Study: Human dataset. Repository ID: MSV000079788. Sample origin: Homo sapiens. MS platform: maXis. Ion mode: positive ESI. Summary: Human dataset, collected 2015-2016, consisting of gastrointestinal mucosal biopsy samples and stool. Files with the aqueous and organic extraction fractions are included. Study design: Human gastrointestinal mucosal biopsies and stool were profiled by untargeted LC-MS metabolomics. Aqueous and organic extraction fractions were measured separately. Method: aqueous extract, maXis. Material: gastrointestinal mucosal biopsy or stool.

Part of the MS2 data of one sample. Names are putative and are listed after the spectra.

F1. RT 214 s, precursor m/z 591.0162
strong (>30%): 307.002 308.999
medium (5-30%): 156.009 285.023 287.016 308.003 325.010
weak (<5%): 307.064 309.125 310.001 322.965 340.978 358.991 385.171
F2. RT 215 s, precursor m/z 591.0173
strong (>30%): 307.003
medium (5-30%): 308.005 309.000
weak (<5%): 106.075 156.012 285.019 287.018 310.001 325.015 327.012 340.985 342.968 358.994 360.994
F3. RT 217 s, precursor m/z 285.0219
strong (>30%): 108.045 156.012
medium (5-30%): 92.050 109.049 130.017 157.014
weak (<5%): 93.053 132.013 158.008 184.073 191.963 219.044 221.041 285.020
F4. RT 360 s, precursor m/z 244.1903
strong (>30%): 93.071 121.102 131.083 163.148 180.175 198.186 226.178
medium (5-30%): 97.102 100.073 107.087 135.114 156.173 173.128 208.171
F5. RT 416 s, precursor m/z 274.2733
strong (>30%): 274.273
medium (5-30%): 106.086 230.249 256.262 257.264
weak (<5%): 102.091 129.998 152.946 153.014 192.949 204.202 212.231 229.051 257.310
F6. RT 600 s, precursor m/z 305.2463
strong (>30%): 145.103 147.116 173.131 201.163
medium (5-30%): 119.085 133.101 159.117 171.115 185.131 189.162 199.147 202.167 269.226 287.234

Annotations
F1 (591.0162): The ion is C20H18Cl2N8NaO4S2+. Class: Benzene and substituted derivatives.
F2 (591.0173): The ion is C20H18Cl2N8NaO4S2+. Class: Benzene and substituted derivatives.
F3 (285.0219): [M+H]+ of C10H9ClN4O2S: Sulfachloropyridazine, Nc1ccc(S(=O)(=O)Nc2ccc(Cl)nn2)cc1, or an isomer much like it. Class: Benzene and substituted derivatives.
Fragment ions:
92.050 = C6H6N+ loss of C4H4ClN3O2S
108.045 = C6H6NO+ loss of C4H4ClN3OS
130.017 = C4H5ClN3+ loss of C6H5NO2S
156.012 = C6H6NO2S+ loss of C4H4ClN3
285.020 = C10H10ClN4O2S+ precursor
Chance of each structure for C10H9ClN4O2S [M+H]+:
Sulfachloropyridazine, Nc1ccc(S(=O)(=O)Nc2ccc(Cl)nn2)cc1 (42%)
Sulfaclozine, Nc1ccc(S(=O)(=O)Nc2cncc(Cl)n2)cc1 (6%)
other (52%)
F4 (244.1903): Ion C13H26NO3+, likely [M+H]+ of C13H25NO3; structure open. Class: Fatty Acyls.
Fragment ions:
97.102 = C7H13+ loss of C6H13NO3
121.102 = C9H13+ loss of C4H13NO3
156.173 = C10H22N+ loss of C3H4O3
163.148 = C12H19+ loss of CH7NO3
180.175 = C12H22N+ loss of CH2O2 + H2O
198.186 = C12H24NO+ loss of CH2O2
226.178 = C13H24NO2+ loss of H2O
Chance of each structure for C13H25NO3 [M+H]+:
13-amino-13-oxotridecanoic acid, NC(=O)CCCCCCCCCCCC(=O)O (in silico) (18%)
12-(methylamino)-12-oxododecanoic acid, CNC(=O)CCCCCCCCCCC(=O)O (3%)
other (79%)
F5 (274.2733): The ion is C16H36NO2+.
Fragment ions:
102.091 = C5H12NO+ loss of C11H24O
106.086 = C4H12NO2+ loss of C12H24
230.249 = C14H32NO+ loss of C2H4O
256.262 = C16H34NO+ loss of H2O
274.273 = C16H36NO2+ precursor
Chance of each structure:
Palmitic acid, CCCCCCCCCCCCCCCC(=O)O as [M+NH4]+ (21%)
Lauryldiethanolamine, CCCCCCCCCCCCN(CCO)CCO as [M+H]+ (8%)
other (71%)
F6 (305.2463): The ion is C20H33O2+.
Fragment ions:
119.085 = C9H11+ loss of C11H22O2
133.101 = C10H13+ loss of C10H20O2
147.116 = C11H15+ loss of C9H18O2
159.117 = C12H15+ loss of C8H18O2
173.131 = C13H17+ loss of C7H16O2
189.162 = C14H21+ loss of C6H12O2
201.163 = C15H21+ loss of C5H12O2
269.226 = C20H29+ loss of 2 H2O
287.234 = C20H31O+ loss of H2O
